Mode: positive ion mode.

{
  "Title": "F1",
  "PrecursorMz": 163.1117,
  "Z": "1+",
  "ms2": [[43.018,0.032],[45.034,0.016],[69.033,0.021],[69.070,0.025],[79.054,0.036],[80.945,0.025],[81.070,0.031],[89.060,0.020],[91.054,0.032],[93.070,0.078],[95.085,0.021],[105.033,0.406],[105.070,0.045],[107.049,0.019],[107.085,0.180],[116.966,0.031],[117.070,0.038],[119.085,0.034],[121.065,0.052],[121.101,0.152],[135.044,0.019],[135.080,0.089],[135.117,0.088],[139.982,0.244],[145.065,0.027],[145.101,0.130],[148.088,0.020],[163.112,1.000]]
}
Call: Composition C11H15O+; not identified further. Retention 7.6 min.
Peak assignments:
- 43.018 C2H3O+
- 69.033 C4H5O+ (loss of C7H10)
- 69.070 C5H9+ (loss of C6H6O)
- 79.054 C6H7+ (loss of C5H8O)
- 81.070 C6H9+ (loss of C5H6O)
- 91.054 C7H7+ (loss of C4H8O)
- 93.070 C7H9+ (loss of C4H6O)
- 95.085 C7H11+ (loss of C4H4O)
- 105.033 C7H5O+ (loss of C4H10)
- 105.070 C8H9+ (loss of C3H6O)
- 107.049 C7H7O+ (loss of C4H8)
- 107.085 C8H11+ (loss of C3H4O)
- 117.070 C9H9+ (loss of C2H6O)
- 119.085 C9H11+ (loss of C2H4O)
- 121.065 C8H9O+ (loss of C3H6)
- 135.080 C9H11O+ (loss of C2H4)
- 135.117 C10H15+ (loss of CO)
- 145.101 C11H13+ (loss of H2O)
- 163.112 C11H15O+ (precursor)

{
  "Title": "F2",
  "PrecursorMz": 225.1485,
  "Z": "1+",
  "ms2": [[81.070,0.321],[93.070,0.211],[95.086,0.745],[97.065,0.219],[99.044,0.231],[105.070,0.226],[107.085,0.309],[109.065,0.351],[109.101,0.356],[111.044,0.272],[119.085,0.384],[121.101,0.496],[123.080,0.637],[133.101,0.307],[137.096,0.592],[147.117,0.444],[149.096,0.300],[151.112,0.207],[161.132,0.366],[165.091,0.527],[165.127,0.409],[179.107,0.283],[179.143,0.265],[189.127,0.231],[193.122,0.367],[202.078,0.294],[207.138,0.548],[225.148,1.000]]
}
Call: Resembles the [M+H-H2O]+ spectrum of 3-[4-methyl-1-(2-methylpropanoyl)-3-oxocyclohexyl]butanoic acid (CC(C)C(=O)C1(C(C)CC(=O)O)CCC(C)C(=O)C1, m/z 251.1642); the precursor differs by -C2H2. That gives C13H21O3+. The formula is firmer than the structure. Retention 7.6 min.
Peak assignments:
- 81.070 C6H9+
- 93.070 C7H9+
- 95.086 C7H11+
- 97.065 C6H9O+
- 99.044 C5H7O2+
- 105.070 C8H9+
- 107.085 C8H11+
- 109.065 C7H9O+
- 109.101 C8H13+
- 119.085 C9H11+
- 133.101 C10H13+ (loss of C3H8O3)
- 147.117 C11H15+ (loss of C2H6O3)
- 149.096 C10H13O+ (loss of C3H8O2)
- 151.112 C10H15O+ (loss of C3H6O2)
- 161.132 C12H17+ (loss of CH2O2 + H2O)
- 165.091 C10H13O2+ (loss of C3H8O)
- 165.127 C11H17O+ (loss of C2H4O2)
- 179.107 C11H15O2+ (loss of C2H6O)
- 179.143 C12H19O+ (loss of CH2O2)
- 189.127 C13H17O+ (loss of 2 H2O)
- 193.122 C12H17O2+ (loss of CH4O)
- 207.138 C13H19O2+ (loss of H2O)
- 225.148 C13H21O3+ (precursor)

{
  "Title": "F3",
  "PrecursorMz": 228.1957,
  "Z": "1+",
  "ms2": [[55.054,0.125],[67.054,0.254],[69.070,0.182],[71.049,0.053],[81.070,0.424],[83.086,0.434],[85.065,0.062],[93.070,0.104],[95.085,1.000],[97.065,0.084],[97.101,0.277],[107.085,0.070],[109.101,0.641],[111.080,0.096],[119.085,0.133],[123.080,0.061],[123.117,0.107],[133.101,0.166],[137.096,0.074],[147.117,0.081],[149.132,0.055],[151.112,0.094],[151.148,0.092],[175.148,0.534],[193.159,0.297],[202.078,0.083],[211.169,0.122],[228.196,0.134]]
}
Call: Composition C13H26NO2+; not identified further. Likely class: Fatty Acyls. Retention 7.6 min.
Peak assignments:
- 55.054 C4H7+
- 67.054 C5H7+
- 69.070 C5H9+
- 71.049 C4H7O+
- 81.070 C6H9+
- 83.086 C6H11+
- 85.065 C5H9O+
- 93.070 C7H9+
- 95.085 C7H11+
- 97.065 C6H9O+
- 97.101 C7H13+
- 107.085 C8H11+
- 109.101 C8H13+
- 111.080 C7H11O+
- 119.085 C9H11+
- 123.117 C9H15+
- 133.101 C10H13+ (loss of C3H13NO2)
- 147.117 C11H15+ (loss of C2H11NO2)
- 149.132 C11H17+ (loss of C2H9NO2)
- 151.112 C10H15O+ (loss of C3H11NO)
- 151.148 C11H19+ (loss of C2H7NO2)
- 175.148 C13H19+ (loss of 2 H2O + NH3)
- 193.159 C13H21O+ (loss of H2O + NH3)
- 211.169 C13H23O2+ (loss of NH3)
- 228.196 C13H26NO2+ (precursor)

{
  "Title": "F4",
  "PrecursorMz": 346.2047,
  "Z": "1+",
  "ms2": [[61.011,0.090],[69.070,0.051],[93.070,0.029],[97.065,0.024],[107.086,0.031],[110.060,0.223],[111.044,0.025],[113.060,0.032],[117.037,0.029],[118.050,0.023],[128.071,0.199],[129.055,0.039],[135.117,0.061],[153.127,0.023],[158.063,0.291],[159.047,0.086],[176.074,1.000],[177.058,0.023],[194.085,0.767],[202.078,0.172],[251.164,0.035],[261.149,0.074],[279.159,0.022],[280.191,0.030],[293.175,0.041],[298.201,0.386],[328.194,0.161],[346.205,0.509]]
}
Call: Tentative composition C17H32NO4S+. Retention 7.6 min.
Peak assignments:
- 61.011 C2H5S+
- 69.070 C5H9+
- 110.060 C6H8NO+
- 128.071 C6H10NO2+
- 135.117 C10H15+
- 158.063 C7H12NOS+
- 159.047 C7H11O2S+
- 176.074 C7H14NO2S+
- 194.085 C7H16NO3S+
- 298.201 C16H28NO4+ (loss of CH4S)
- 328.194 C17H30NO3S+ (loss of H2O)
- 346.205 C17H32NO4S+ (precursor)

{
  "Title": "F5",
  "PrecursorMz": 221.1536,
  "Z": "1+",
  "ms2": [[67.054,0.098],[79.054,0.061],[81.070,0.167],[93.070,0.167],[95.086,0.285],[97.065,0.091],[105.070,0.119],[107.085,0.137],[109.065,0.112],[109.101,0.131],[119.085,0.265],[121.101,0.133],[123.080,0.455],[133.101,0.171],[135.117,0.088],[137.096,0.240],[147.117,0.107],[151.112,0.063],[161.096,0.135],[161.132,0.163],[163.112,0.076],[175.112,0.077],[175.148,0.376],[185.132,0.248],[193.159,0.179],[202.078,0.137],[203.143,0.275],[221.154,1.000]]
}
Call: Composition C14H21O2+; not identified further. Retention 7.6 min.
Peak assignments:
- 67.054 C5H7+
- 79.054 C6H7+
- 81.070 C6H9+
- 93.070 C7H9+
- 95.086 C7H11+
- 97.065 C6H9O+
- 105.070 C8H9+
- 107.085 C8H11+
- 109.065 C7H9O+
- 109.101 C8H13+
- 119.085 C9H11+
- 133.101 C10H13+ (loss of C4H8O2)
- 135.117 C10H15+ (loss of C4H6O2)
- 147.117 C11H15+ (loss of C3H6O2)
- 151.112 C10H15O+ (loss of C4H6O)
- 161.096 C11H13O+ (loss of C3H8O)
- 161.132 C12H17+ (loss of C2H4O2)
- 163.112 C11H15O+ (loss of C3H6O)
- 175.112 C12H15O+ (loss of C2H6O)
- 175.148 C13H19+ (loss of CH2O2)
- 185.132 C14H17+ (loss of 2 H2O)
- 193.159 C13H21O+ (loss of CO)
- 203.143 C14H19O+ (loss of H2O)
- 221.154 C14H21O2+ (precursor)

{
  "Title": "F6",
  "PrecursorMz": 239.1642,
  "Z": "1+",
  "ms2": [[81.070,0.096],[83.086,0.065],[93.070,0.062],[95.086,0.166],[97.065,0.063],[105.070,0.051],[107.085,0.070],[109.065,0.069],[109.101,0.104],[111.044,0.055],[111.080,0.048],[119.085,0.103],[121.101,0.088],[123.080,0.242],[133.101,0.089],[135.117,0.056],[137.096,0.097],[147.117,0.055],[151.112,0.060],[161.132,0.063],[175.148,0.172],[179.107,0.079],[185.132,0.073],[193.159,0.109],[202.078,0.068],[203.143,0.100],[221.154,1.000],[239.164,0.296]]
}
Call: Composition C14H23O3+; not identified further. Retention 7.6 min.
Peak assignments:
- 81.070 C6H9+
- 83.086 C6H11+
- 93.070 C7H9+
- 95.086 C7H11+
- 97.065 C6H9O+
- 105.070 C8H9+
- 107.085 C8H11+
- 109.065 C7H9O+
- 109.101 C8H13+
- 111.044 C6H7O2+
- 111.080 C7H11O+
- 119.085 C9H11+
- 133.101 C10H13+
- 135.117 C10H15+
- 147.117 C11H15+ (loss of C3H8O3)
- 151.112 C10H15O+ (loss of C4H8O2)
- 161.132 C12H17+ (loss of C2H6O3)
- 175.148 C13H19+ (loss of CH2O2 + H2O)
- 179.107 C11H15O2+ (loss of C3H8O)
- 185.132 C14H17+ (loss of 3 H2O)
- 193.159 C13H21O+ (loss of CH2O2)
- 203.143 C14H19O+ (loss of 2 H2O)
- 221.154 C14H21O2+ (loss of H2O)
- 239.164 C14H23O3+ (precursor)

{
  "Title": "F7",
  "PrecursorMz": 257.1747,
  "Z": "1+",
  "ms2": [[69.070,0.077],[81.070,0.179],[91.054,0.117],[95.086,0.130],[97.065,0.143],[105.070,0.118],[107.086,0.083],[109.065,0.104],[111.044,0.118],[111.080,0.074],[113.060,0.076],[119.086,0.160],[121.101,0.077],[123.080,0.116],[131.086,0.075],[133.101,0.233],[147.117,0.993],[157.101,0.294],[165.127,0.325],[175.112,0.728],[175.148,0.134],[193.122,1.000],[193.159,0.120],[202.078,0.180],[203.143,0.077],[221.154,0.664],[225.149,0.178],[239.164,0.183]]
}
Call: Composition C14H25O4+; not identified further. Retention 7.6 min.
Peak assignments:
- 69.070 C5H9+
- 81.070 C6H9+
- 91.054 C7H7+
- 95.086 C7H11+
- 97.065 C6H9O+
- 105.070 C8H9+
- 107.086 C8H11+
- 109.065 C7H9O+
- 111.044 C6H7O2+
- 111.080 C7H11O+
- 113.060 C6H9O2+
- 119.086 C9H11+
- 131.086 C10H11+
- 133.101 C10H13+
- 147.117 C11H15+
- 157.101 C12H13+
- 165.127 C11H17O+ (loss of C3H8O3)
- 175.112 C12H15O+ (loss of C2H10O3)
- 175.148 C13H19+ (loss of CH6O4)
- 193.122 C12H17O2+ (loss of C2H8O2)
- 193.159 C13H21O+ (loss of CH2O2 + H2O)
- 203.143 C14H19O+ (loss of 3 H2O)
- 221.154 C14H21O2+ (loss of 2 H2O)
- 225.149 C13H21O3+ (loss of CH4O)
- 239.164 C14H23O3+ (loss of H2O)

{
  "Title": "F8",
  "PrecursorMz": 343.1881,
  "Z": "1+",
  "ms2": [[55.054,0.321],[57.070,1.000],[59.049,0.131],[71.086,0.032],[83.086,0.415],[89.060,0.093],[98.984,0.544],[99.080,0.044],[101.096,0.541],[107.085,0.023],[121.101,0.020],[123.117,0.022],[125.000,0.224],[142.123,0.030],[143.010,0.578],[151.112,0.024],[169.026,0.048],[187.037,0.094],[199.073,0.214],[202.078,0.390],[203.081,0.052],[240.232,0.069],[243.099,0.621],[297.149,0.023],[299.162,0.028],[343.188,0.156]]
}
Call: Likely formula C14H31O7P ([M+H]+, ion C14H32O7P+). Likely class: Organic phosphoric acids and derivatives. Retention 7.6 min.
Peak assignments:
- 55.054 C4H7+
- 57.070 C4H9+
- 59.049 C3H7O+
- 83.086 C6H11+
- 89.060 C4H9O2+
- 98.984 H4O4P+
- 99.080 C6H11O+
- 101.096 C6H13O+
- 125.000 C2H6O4P+
- 143.010 C2H8O5P+
- 169.026 C4H10O5P+
- 187.037 C4H12O6P+
- 199.073 C6H16O5P+
- 243.099 C8H20O6P+
- 343.188 C14H32O7P+ (precursor)
Structure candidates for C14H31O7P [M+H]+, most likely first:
- bis(2-butoxyethyl) 2-hydroxyethyl phosphate, CCCCOCCOP(=O)(OCCO)OCCOCCCC 30%
- CCCCOCCOCCOP(=O)(O)OCCOCCCC (in silico) 11%
- not listed 59%

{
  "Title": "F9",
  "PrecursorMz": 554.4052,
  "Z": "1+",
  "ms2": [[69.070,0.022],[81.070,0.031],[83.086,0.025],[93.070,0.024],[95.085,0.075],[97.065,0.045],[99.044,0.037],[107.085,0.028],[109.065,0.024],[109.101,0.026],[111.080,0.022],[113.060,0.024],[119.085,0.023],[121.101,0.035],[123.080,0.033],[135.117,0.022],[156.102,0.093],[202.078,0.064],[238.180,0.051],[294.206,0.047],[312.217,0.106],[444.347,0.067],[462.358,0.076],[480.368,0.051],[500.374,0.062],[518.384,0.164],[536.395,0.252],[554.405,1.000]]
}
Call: Likely formula C31H55NO7 ([M+H]+, ion C31H56NO7+). Retention 7.6 min.
Peak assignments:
- 69.070 C5H9+
- 81.070 C6H9+
- 83.086 C6H11+
- 93.070 C7H9+
- 95.085 C7H11+
- 97.065 C6H9O+
- 99.044 C5H7O2+
- 107.085 C8H11+
- 109.065 C7H9O+
- 109.101 C8H13+
- 111.080 C7H11O+
- 113.060 C6H9O2+
- 119.085 C9H11+
- 135.117 C10H15+
- 156.102 C8H14NO2+
- 238.180 C14H24NO2+
- 294.206 C17H28NO3+
- 312.217 C17H30NO4+
- 444.347 C28H46NO3+
- 462.358 C28H48NO4+ (loss of C3H8O3)
- 480.368 C28H50NO5+ (loss of C3H6O2)
- 500.374 C31H50NO4+ (loss of 3 H2O)
- 518.384 C31H52NO5+ (loss of 2 H2O)
- 536.395 C31H54NO6+ (loss of H2O)
- 554.405 C31H56NO7+ (precursor)

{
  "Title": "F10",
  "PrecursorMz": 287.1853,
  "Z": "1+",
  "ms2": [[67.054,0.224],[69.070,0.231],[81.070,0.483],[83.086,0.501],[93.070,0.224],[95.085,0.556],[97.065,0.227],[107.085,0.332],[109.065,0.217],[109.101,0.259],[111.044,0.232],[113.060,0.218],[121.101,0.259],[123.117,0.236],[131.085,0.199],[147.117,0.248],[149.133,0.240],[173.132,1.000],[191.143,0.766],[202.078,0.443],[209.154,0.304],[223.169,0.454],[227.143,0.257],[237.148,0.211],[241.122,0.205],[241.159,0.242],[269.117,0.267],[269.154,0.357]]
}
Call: Likely formula C15H26O5 ([M+H]+, ion C15H27O5+). Retention 7.7 min.
Peak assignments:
- 67.054 C5H7+
- 69.070 C5H9+
- 81.070 C6H9+
- 83.086 C6H11+
- 93.070 C7H9+
- 95.085 C7H11+
- 97.065 C6H9O+
- 107.085 C8H11+
- 109.065 C7H9O+
- 109.101 C8H13+
- 111.044 C6H7O2+
- 113.060 C6H9O2+
- 123.117 C9H15+
- 131.085 C10H11+
- 147.117 C11H15+
- 149.133 C11H17+
- 173.132 C13H17+
- 191.143 C13H19O+ (loss of C2H8O4)
- 209.154 C13H21O2+ (loss of C2H6O3)
- 223.169 C14H23O2+ (loss of CH2O2 + H2O)
- 237.148 C14H21O3+ (loss of CH6O2)

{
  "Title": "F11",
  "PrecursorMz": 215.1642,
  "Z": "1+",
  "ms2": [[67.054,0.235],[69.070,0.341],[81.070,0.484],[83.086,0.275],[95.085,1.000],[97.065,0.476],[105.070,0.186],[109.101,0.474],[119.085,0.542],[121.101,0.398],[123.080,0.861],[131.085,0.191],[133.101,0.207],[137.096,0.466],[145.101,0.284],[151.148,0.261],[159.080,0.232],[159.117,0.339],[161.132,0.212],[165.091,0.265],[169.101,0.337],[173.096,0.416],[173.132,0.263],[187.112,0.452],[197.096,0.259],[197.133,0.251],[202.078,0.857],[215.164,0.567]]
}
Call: Likely formula C12H22O3 ([M+H]+, ion C12H23O3+). Retention 7.7 min.
Peak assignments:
- 67.054 C5H7+
- 69.070 C5H9+
- 81.070 C6H9+
- 83.086 C6H11+
- 95.085 C7H11+
- 97.065 C6H9O+
- 105.070 C8H9+
- 109.101 C8H13+
- 119.085 C9H11+ (loss of C3H12O3)
- 131.085 C10H11+ (loss of C2H12O3)
- 133.101 C10H13+ (loss of C2H10O3)
- 145.101 C11H13+ (loss of CH10O3)
- 151.148 C11H19+ (loss of CH2O2 + H2O)
- 161.132 C12H17+ (loss of 3 H2O)
- 215.164 C12H23O3+ (precursor)

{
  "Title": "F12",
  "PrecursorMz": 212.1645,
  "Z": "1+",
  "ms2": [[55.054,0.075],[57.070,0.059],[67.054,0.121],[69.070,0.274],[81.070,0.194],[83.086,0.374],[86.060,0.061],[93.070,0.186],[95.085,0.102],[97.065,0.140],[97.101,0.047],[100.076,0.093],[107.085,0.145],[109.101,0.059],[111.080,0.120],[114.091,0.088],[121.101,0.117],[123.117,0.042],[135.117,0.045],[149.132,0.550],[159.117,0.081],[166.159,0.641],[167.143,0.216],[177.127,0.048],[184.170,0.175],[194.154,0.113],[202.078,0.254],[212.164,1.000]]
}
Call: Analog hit: Dodecanedioic acid | O=C(O)CCCCCCCCCCC(=O)O | [M+H-H2O]+ | delta -0.9840 | +HN -O. That gives C12H22NO2+. The scaffold is a hypothesis. Retention 7.7 min.
Peak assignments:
- 55.054 C4H7+
- 57.070 C4H9+
- 67.054 C5H7+
- 69.070 C5H9+
- 81.070 C6H9+
- 83.086 C6H11+
- 93.070 C7H9+
- 95.085 C7H11+
- 97.065 C6H9O+
- 97.101 C7H13+
- 107.085 C8H11+
- 109.101 C8H13+
- 111.080 C7H11O+
- 114.091 C6H12NO+ (loss of C6H10O)
- 123.117 C9H15+ (loss of C3H7NO2)
- 135.117 C10H15+ (loss of C2H7NO2)
- 149.132 C11H17+ (loss of CH5NO2)
- 159.117 C12H15+ (loss of 2 H2O + NH3)
- 166.159 C11H20N+ (loss of CH2O2)
- 167.143 C11H19O+ (loss of CH3NO)
- 212.164 C12H22NO2+ (precursor)

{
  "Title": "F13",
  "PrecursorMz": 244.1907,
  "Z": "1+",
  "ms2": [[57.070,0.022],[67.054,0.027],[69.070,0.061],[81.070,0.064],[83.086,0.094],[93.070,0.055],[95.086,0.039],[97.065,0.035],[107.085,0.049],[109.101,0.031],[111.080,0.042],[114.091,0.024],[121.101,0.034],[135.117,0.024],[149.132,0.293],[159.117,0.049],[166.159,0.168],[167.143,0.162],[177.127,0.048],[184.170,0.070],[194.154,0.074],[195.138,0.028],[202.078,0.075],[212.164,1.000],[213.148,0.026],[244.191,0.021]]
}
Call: Likely formula C13H25NO3 ([M+H]+, ion C13H26NO3+). Likely class: Fatty Acyls. Retention 7.7 min.
Peak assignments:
- 69.070 C5H9+
- 81.070 C6H9+
- 83.086 C6H11+
- 93.070 C7H9+
- 107.085 C8H11+
- 111.080 C7H11O+
- 149.132 C11H17+ (loss of C2H9NO3)
- 159.117 C12H15+ (loss of CH11NO3)
- 166.159 C11H20N+ (loss of C2H6O3)
- 167.143 C11H19O+ (loss of C2H7NO2)
- 177.127 C12H17O+ (loss of CH9NO2)
- 184.170 C11H22NO+ (loss of C2H4O2)
- 194.154 C12H20NO+ (loss of CH6O2)
- 212.164 C12H22NO2+ (loss of CH4O)
- 244.191 C13H26NO3+ (precursor)

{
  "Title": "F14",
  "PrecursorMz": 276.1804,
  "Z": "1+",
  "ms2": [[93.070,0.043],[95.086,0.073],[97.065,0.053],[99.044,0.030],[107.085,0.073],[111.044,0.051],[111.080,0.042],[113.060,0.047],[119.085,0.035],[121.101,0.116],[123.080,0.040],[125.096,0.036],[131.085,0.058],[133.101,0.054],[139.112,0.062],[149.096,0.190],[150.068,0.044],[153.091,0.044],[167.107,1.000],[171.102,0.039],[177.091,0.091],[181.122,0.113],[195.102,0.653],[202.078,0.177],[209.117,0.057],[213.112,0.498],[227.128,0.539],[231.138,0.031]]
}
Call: Likely formula C13H22O5 ([M+NH4]+, ion C13H26NO5+). Retention 7.7 min.
Peak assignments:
- 93.070 C7H9+
- 95.086 C7H11+
- 97.065 C6H9O+
- 107.085 C8H11+
- 111.044 C6H7O2+
- 111.080 C7H11O+
- 113.060 C6H9O2+
- 131.085 C10H11+
- 133.101 C10H13+
- 139.112 C9H15O+
- 149.096 C10H13O+
- 167.107 C10H15O2+
- 177.091 C11H13O2+ (loss of C2H13NO3)
- 181.122 C11H17O2+ (loss of C2H9NO3)
- 195.102 C11H15O3+ (loss of C2H11NO2)
- 209.117 C12H17O3+ (loss of CH9NO2)
- 213.112 C11H17O4+ (loss of C2H9NO)
- 227.128 C12H19O4+ (loss of CH7NO)
Structure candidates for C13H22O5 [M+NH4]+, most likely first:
- dimethyl 4-oxoundecanedioate, COC(=O)CCCCCCC(=O)CCC(=O)OC 43%
- dimethyl 6-oxoundecanedioate, COC(=O)CCCCC(=O)CCCCC(=O)OC 9%
- dimethyl 5-oxoundecanedioate, COC(=O)CCCCCC(=O)CCCC(=O)OC 6%
- dimethyl 2-(4-oxobutyl)heptanedioate, COC(=O)CCCCC(CCCC=O)C(=O)OC 6%
- not listed 36%

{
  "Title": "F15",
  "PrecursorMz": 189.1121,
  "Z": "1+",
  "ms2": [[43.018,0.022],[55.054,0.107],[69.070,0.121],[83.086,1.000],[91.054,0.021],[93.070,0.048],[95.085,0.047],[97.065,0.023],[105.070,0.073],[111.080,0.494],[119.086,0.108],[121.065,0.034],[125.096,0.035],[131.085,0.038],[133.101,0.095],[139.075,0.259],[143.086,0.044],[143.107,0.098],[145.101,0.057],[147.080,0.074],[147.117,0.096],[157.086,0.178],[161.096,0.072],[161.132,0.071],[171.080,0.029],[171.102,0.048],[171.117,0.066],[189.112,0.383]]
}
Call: Composition C9H17O4+; not identified further. Retention 7.8 min.
Peak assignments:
- 55.054 C4H7+
- 69.070 C5H9+
- 83.086 C6H11+
- 93.070 C7H9+ (loss of C2H8O4)
- 95.085 C7H11+ (loss of C2H6O4)
- 105.070 C8H9+ (loss of CH8O4)
- 111.080 C7H11O+ (loss of C2H6O3)
- 139.075 C8H11O2+ (loss of CH6O2)
- 143.107 C8H15O2+ (loss of CH2O2)
- 157.086 C8H13O3+ (loss of CH4O)
- 171.102 C9H15O3+ (loss of H2O)
- 189.112 C9H17O4+ (precursor)

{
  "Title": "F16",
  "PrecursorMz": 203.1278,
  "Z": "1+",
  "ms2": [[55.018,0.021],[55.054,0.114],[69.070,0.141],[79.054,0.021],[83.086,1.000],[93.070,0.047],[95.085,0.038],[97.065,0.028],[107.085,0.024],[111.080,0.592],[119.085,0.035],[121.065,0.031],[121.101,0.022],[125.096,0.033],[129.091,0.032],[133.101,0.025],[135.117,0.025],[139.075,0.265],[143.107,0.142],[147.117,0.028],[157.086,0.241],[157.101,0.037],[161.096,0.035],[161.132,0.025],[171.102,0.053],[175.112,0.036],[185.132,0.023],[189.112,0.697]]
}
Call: Likely formula C10H18O4 ([M+H]+, ion C10H19O4+). Retention 7.8 min.
Peak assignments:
- 55.054 C4H7+
- 69.070 C5H9+
- 83.086 C6H11+
- 93.070 C7H9+
- 111.080 C7H11O+ (loss of C3H8O3)
- 139.075 C8H11O2+ (loss of C2H8O2)
- 143.107 C8H15O2+ (loss of C2H4O2)
- 157.086 C8H13O3+ (loss of C2H6O)
- 171.102 C9H15O3+ (loss of CH4O)
- 189.112 C9H17O4+ (loss of CH2)
Structure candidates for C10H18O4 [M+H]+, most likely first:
- 8-ethoxy-8-oxooctanoic acid, CCOC(=O)CCCCCCC(=O)O 18%
- Dimethyl suberate, COC(=O)CCCCCCC(=O)OC 13%
- Sebacic acid, O=C(O)CCCCCCCCC(=O)O 9%
- COC(=O)CCCCCCCC(=O)O 8%
- not listed 52%

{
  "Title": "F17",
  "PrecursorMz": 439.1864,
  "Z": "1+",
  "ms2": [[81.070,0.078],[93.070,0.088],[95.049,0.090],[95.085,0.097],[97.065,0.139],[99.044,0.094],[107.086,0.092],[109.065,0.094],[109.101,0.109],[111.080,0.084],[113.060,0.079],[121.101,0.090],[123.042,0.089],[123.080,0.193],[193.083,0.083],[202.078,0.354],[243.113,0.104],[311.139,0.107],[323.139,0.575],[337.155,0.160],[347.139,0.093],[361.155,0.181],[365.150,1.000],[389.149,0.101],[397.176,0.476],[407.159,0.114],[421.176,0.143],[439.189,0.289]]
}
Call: Likely formula C24H26N2O6 ([M+H]+, ion C24H27N2O6+). Retention 7.8 min.
Peak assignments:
- 81.070 C6H9+
- 93.070 C7H9+
- 95.049 C6H7O+
- 95.085 C7H11+
- 97.065 C6H9O+
- 99.044 C5H7O2+
- 107.086 C8H11+
- 109.065 C7H9O+
- 109.101 C8H13+
- 111.080 C7H11O+
- 113.060 C6H9O2+
- 243.113 C14H15N2O2+
- 311.139 C18H19N2O3+
- 323.139 C19H19N2O3+
- 337.155 C20H21N2O3+
- 347.139 C21H19N2O3+ (loss of C3H8O3)
- 361.155 C22H21N2O3+ (loss of C2H6O3)
- 365.150 C21H21N2O4+ (loss of C3H6O2)
- 389.149 C23H21N2O4+ (loss of CH6O2)
- 397.176 C22H25N2O5+ (loss of C2H2O)
- 407.159 C23H23N2O5+ (loss of CH4O)
- 421.176 C24H25N2O5+ (loss of H2O)
- 439.189 C24H27N2O6+ (precursor)

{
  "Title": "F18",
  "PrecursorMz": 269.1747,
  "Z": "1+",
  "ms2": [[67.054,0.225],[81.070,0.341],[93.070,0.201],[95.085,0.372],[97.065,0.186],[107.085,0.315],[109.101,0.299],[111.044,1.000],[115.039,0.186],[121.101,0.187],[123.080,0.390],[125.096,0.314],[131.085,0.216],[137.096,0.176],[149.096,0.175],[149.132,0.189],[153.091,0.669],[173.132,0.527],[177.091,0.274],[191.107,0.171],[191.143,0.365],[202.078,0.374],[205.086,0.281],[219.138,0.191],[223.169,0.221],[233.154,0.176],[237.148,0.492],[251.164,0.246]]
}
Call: Composition C15H25O4+; not identified further. Retention 7.8 min.
Peak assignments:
- 67.054 C5H7+
- 81.070 C6H9+
- 93.070 C7H9+
- 95.085 C7H11+
- 97.065 C6H9O+
- 107.085 C8H11+
- 109.101 C8H13+
- 111.044 C6H7O2+
- 115.039 C5H7O3+
- 125.096 C8H13O+
- 131.085 C10H11+
- 149.096 C10H13O+
- 149.132 C11H17+
- 153.091 C9H13O2+
- 173.132 C13H17+ (loss of C2H8O4)
- 191.107 C12H15O2+ (loss of C3H10O2)
- 191.143 C13H19O+ (loss of C2H6O3)
- 219.138 C14H19O2+ (loss of CH6O2)
- 223.169 C14H23O2+ (loss of CH2O2)
- 233.154 C15H21O2+ (loss of 2 H2O)
- 237.148 C14H21O3+ (loss of CH4O)
- 251.164 C15H23O3+ (loss of H2O)

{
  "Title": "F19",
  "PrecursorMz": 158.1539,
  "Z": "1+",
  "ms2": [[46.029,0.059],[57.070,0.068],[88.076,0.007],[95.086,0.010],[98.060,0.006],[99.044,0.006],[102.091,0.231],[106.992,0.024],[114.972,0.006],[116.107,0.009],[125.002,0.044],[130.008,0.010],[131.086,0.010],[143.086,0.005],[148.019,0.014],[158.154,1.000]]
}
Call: Likely formula C9H19NO ([M+H]+, ion C9H20NO+). Retention 7.9 min.
Peak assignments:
- 46.029 CH4NO+
- 57.070 C4H9+
- 95.086 C7H11+ (loss of C2H9NO)
- 102.091 C5H12NO+ (loss of C4H8)
- 158.154 C9H20NO+ (precursor)

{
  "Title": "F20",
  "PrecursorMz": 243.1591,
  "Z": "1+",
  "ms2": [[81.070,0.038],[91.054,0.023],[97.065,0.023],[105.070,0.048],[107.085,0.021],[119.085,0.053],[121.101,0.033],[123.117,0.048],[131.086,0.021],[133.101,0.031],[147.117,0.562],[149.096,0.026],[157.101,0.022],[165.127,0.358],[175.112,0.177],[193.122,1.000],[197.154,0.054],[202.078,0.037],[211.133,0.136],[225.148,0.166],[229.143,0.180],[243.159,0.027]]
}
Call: Composition C13H23O4+; not identified further. Retention 7.9 min.
Peak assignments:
- 105.070 C8H9+
- 119.085 C9H11+
- 123.117 C9H15+
- 147.117 C11H15+ (loss of C2H8O4)
- 165.127 C11H17O+ (loss of C2H6O3)
- 175.112 C12H15O+ (loss of CH8O3)
- 193.122 C12H17O2+ (loss of CH6O2)
- 197.154 C12H21O2+ (loss of CH2O2)
- 211.133 C12H19O3+ (loss of CH4O)
- 225.148 C13H21O3+ (loss of H2O)
- 229.143 C12H21O4+ (loss of CH2)
- 243.159 C13H23O4+ (precursor)

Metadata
Mass spectrometer: Orbitrap Exploris 120
Preparation in this study: Positive mode LC-MS/MS on an Orbitrap Exploris 120, data-dependent MS2 acquisition.
Method: positive mode, MS2, Orbitrap Exploris 120
Material: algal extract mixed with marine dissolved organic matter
Project: DOM Interlab LCMS Study - Lab 19
Repository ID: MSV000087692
